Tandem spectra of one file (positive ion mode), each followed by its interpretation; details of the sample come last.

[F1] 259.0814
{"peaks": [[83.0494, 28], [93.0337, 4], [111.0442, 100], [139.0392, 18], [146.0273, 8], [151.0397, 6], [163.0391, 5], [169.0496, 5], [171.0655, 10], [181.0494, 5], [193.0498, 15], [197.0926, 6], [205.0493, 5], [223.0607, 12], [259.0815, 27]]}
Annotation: Fragments: 193.0498 C10H9O4+, 139.0392 C7H7O3+, 111.0442 C6H7O2+, 83.0494 C5H7O+. Composition C11H15O7+; not identified further. Estimated probability 0.97. Elutes at 0.7 min.

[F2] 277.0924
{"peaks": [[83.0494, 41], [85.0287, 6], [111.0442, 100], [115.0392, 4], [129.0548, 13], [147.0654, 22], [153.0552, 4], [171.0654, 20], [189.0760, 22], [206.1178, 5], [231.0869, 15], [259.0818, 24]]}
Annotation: Fragments: 111.0442 C6H7O2+, 83.0494 C5H7O+. Composition C11H17O8+; not identified further. Estimated probability 0.99. Elutes at 0.7 min.

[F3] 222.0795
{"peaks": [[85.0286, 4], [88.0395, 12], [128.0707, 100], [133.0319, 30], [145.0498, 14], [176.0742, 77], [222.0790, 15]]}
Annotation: Assigned ions: 176.0742 C7H14NO2S+, 145.0498 C6H9O4+, 133.0319 C5H9O2S+, 128.0707 C6H10NO2+. C8H16NO4S+; most likely C8H15NO4S as [M+H]+. No structure assigned. Class: Carboxylic acids and derivatives. Estimated probability 0.99. Elutes at 0.7 min.

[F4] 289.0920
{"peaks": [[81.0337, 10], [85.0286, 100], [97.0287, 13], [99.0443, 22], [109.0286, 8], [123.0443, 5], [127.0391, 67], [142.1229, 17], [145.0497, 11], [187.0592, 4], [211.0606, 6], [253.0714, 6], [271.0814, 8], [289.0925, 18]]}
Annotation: Fragments: 127.0391 C6H7O3+, 85.0286 C4H5O2+. Composition C12H17O8+; not identified further. Estimated probability 0.99. Elutes at 0.7 min.

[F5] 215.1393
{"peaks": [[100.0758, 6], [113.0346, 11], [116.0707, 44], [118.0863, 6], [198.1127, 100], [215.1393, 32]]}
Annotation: Fragment formulas: 198.1127 C10H16NO3+, 116.0707 C5H10NO2+, 113.0346 C4H5N2O2+. C10H19N2O3+; most likely C10H18N2O3 as [M+H]+. No structure assigned. Class: Carboxylic acids and derivatives. Estimated probability 1.00. Elutes at 0.7 min.

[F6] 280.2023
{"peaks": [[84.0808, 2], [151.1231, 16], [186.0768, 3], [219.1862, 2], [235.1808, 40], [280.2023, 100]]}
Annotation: Fragment formulas: 235.1808 C14H23N2O+, 219.1862 C14H23N2+, 151.1231 C9H15N2+, 84.0808 C5H10N+. Composition C15H26N3O2+; not identified further. Class: Carboxylic acids and derivatives. Estimated probability 0.99. Elutes at 0.8 min.

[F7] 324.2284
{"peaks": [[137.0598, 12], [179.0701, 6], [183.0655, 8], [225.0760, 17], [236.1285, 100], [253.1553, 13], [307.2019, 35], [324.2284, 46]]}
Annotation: C17H30N3O3+; most likely C17H29N3O3 as [M+H]+. No structure assigned. Estimated probability 0.90. Elutes at 0.8 min.
Ranked candidates for C17H29N3O3 [M+H]+: COc1cc(CCC(=O)NCCCNCCCCN)ccc1O (in silico), p=0.07; COc1ccc(CCC(=O)NCCCNCCCCN)cc1O (in silico), p=0.04; COc1cc(CCC(=O)NCCCCNCCCN)ccc1O (in silico), p=0.03; other, p=0.86

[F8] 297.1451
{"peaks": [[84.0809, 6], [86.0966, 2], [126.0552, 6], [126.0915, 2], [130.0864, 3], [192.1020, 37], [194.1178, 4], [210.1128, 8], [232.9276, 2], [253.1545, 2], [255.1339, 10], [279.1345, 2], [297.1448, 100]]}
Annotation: Fragment formulas: 255.1339 C12H19N2O4+, 192.1020 C11H14NO2+. C14H21N2O5+; most likely C14H20N2O5 as [M+H]+. No structure assigned. Class: Carboxylic acids and derivatives. Estimated probability 0.96. Elutes at 1.4 min.
Ranked candidates for C14H20N2O5 [M+H]+: CC(=O)NC(CCCCn1cc(O)c(=O)cc1C)C(=O)O (in silico), p=0.07; CC(=O)NC(CCCCn1ccc(=O)c(O)c1C)C(=O)O (in silico), p=0.05; CC(=O)NC(CCCCNCC(=O)c1ccco1)C(=O)O (in silico), p=0.04; other, p=0.84

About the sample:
Sample origin: Mus musculus
MS platform: Q Exactive
Extract: 50% methanol in water
Method: LC-MS/MS positive mode, Q Exactive, C18
Material: feces
Project: Sex differences in HCC mouse fecal
MassIVE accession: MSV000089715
